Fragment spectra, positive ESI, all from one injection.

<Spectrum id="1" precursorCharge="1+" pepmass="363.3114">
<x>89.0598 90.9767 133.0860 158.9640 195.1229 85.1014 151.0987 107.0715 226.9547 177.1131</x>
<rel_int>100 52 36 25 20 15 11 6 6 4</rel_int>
<annotation>"" "" "" "" "C8H19O5+ (loss of C12H24)" "C6H13+" "" "" "" ""</annotation>
</Spectrum>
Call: Ion C20H43O5+, likely [M+H]+ of C20H42O5; structure open. Class: Organooxygen compounds. Confidence 0.98. Observed at 5.5 min.
Ranked candidates for C20H42O5 [M+H]+: 3,6,9,12-Tetraoxatetracosan-1-ol, CCCCCCCCCCCCOCCOCCOCCOCCO: 30% | 2-[2-[2-[2-(3-methylundecoxy)ethoxy]ethoxy]ethoxy]ethanol, CCCCCCCCC(C)CCOCCOCCOCCOCCO: 3% | 2-[2-[2-(2-dodecan-2-yloxyethoxy)ethoxy]ethoxy]ethanol, CCCCCCCCCCC(C)OCCOCCOCCOCCO: 3% | none of these: 64%

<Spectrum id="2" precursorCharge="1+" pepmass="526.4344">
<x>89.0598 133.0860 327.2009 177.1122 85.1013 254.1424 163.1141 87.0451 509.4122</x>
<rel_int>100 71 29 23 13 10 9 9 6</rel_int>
<annotation>"" "" "C14H31O8+ (loss of C13H29N)" "" "C6H13+" "" "" "C4H7O2+" ""</annotation>
</Spectrum>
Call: Ion C27H60NO8+, likely [M+NH4]+ of C27H56O8; structure open. Class: Organooxygen compounds. Confidence 0.96. Observed at 5.6 min.
Ranked candidates for C27H56O8 [M+NH4]+: CCCCCCCCCCCCCOCCOCCOCCOCCOCCOCCOCCO: 19% | CCCCCCCCCCCC(C)OCCOCCOCCOCCOCCOCCOCCO (in silico): 10% | none of these: 71%

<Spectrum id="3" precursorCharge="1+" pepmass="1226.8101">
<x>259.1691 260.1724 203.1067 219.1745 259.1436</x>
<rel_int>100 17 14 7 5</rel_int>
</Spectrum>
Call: Unassigned. Observed at 6.5 min.

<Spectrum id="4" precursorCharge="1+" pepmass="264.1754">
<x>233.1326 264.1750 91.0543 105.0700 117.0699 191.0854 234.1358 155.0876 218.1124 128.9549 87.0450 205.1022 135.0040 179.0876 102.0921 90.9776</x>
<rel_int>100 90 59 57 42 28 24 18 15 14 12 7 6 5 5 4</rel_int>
<annotation>"C18H17+ (loss of CH5N)" "C19H22N+ precursor" "C7H7+ (loss of C12H15N)" "C8H9+ (loss of C11H13N)" "C9H9+ (loss of C10H13N)" "C15H11+ (loss of C4H11N)" "" "" "" "" "" "C16H13+ (loss of C3H9N)" "" "" "" ""</annotation>
</Spectrum>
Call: Ion formula C19H22N+; adduct and structure open. Class: Dibenzocycloheptenes. Confidence 1.00. Observed at 3.7 min.

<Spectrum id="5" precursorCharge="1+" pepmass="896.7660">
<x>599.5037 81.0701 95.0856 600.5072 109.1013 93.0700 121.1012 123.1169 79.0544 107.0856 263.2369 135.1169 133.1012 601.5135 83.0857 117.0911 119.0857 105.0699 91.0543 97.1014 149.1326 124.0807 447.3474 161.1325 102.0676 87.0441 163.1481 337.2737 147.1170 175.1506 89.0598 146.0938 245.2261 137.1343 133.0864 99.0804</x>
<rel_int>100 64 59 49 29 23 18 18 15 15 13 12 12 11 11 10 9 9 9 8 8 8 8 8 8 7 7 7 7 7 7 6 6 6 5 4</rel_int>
<annotation>"C39H67O4+" "C6H9+" "C7H11+" "" "C8H13+" "C7H9+" "C9H13+" "C9H15+" "C6H7+" "C8H11+" "C18H31O+" "C10H15+" "C10H13+" "" "C6H11+" "C6H13O2+" "C9H11+" "C8H9+" "C7H7+" "C7H13+" "C11H17+" "" "C28H47O4+" "C12H17+" "" "C4H7O2+" "C12H19+" "C21H37O3+" "C11H15+" "" "" "" "C18H29+" "" "" "C6H11O+"</annotation>
</Spectrum>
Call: Ion C57H102NO6+, likely [M+NH4]+ of C57H98O6; structure open. Class: Glycerolipids. Confidence 0.97. Observed at 6.2 min.

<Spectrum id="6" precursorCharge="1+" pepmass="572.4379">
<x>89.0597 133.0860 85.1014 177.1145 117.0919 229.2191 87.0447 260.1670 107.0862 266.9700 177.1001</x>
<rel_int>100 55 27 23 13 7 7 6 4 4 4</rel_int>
<annotation>"C4H9O2+" "C6H13O3+" "C6H13+" "C11H15NO+•" "C6H13O2+" "" "C4H7O2+" "" "C8H11+" "" ""</annotation>
</Spectrum>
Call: Ion formula C28H62NO10+; adduct and structure open. Class: Organooxygen compounds. Confidence 1.00. Observed at 5.2 min.

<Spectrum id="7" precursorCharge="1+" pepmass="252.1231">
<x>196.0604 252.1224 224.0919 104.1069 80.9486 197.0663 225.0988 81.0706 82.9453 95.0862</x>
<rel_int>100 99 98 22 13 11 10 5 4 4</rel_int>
<annotation>"C9H10NO4+ (loss of C4H8)" "C13H18NO4+ precursor" "C11H14NO4+ (loss of C2H4)" "C5H14NO+ (loss of C8H4O3)" "" "" "C11H15NO4+•" "C6H9+ (loss of C7H9NO4)" "" "C7H11+ (loss of C6H7NO4)"</annotation>
</Spectrum>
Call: Ion formula C13H18NO4+; adduct and structure open. Confidence 0.93. Observed at 4.4 min.

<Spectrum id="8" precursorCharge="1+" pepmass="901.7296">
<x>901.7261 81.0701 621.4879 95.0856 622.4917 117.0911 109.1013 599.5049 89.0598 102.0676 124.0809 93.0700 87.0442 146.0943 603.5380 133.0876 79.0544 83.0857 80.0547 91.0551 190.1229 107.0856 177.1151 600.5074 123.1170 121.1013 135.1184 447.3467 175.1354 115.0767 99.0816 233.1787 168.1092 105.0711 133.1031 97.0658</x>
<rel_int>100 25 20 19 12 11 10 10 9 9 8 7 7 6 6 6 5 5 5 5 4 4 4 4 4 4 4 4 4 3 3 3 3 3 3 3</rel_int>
<annotation>"C57H98NaO6+ precursor" "C6H9+" "" "C7H11+" "C39H67NaO4+•" "C6H13O2+" "C8H13+" "" "" "" "" "C7H9+" "C4H7O2+" "" "C39H71O4+" "" "C6H7+" "C6H11+" "" "C7H7+" "" "C8H11+" "" "" "C9H15+" "C9H13+" "" "" "" "" "" "" "" "" "" "C6H9O+"</annotation>
</Spectrum>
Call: Best ion formula, uncertain: C57H98NaO6+. Observed at 6.8 min.

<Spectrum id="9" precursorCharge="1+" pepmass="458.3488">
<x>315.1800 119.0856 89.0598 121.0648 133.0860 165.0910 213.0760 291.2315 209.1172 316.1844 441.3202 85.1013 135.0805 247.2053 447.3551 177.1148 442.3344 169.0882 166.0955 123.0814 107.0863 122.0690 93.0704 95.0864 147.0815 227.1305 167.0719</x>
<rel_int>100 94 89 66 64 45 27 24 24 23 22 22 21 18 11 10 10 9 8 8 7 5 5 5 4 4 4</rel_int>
<annotation>"C16H27O6+ (loss of C9H21N)" "C9H11+" "" "C8H9O+" "" "C10H13O2+" "C10H13O5+" "" "C12H17O3+" "" "C25H45O6+ (loss of NH3)" "C6H13+" "C9H11O+" "C17H27O+" "" "" "" "" "" "C8H11O+" "C8H11+" "" "C7H9+" "C7H11+" "C10H11O+" "" ""</annotation>
</Spectrum>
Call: Best ion formula, uncertain: C25H48NO6+. Confidence 0.78. Observed at 5.4 min.

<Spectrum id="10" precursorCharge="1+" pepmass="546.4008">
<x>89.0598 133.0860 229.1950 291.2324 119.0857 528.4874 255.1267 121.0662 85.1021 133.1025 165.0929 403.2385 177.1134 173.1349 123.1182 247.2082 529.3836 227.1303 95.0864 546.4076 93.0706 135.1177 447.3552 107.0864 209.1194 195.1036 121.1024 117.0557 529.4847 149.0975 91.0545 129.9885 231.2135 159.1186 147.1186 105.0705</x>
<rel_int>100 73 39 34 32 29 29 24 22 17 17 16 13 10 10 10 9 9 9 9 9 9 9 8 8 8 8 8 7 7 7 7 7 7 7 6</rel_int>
<annotation>"" "" "C17H25+" "C19H31O2+" "C9H11+" "" "C16H17NO2+•" "" "C6H13+" "" "" "" "" "" "" "" "" "" "C7H11+" "" "C7H9+" "C10H15+" "" "C8H11+" "" "" "" "C5H9O3+" "" "" "C7H7+" "" "" "" "" "C8H9+"</annotation>
</Spectrum>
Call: Ion formula C29H56NO8+; adduct and structure open. Class: Phenol ethers. Confidence 0.96. Observed at 5.4 min.

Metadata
Organism: Zea mays with Bacillus subtilis
Instrument: Q-Exactive
Preparation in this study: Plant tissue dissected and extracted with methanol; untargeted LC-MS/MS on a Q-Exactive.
Material: corn plant tissue
Treatment: Bacillus subtilis inoculation
Extract: methanol
Title: Corn-Bacillus Interaction V
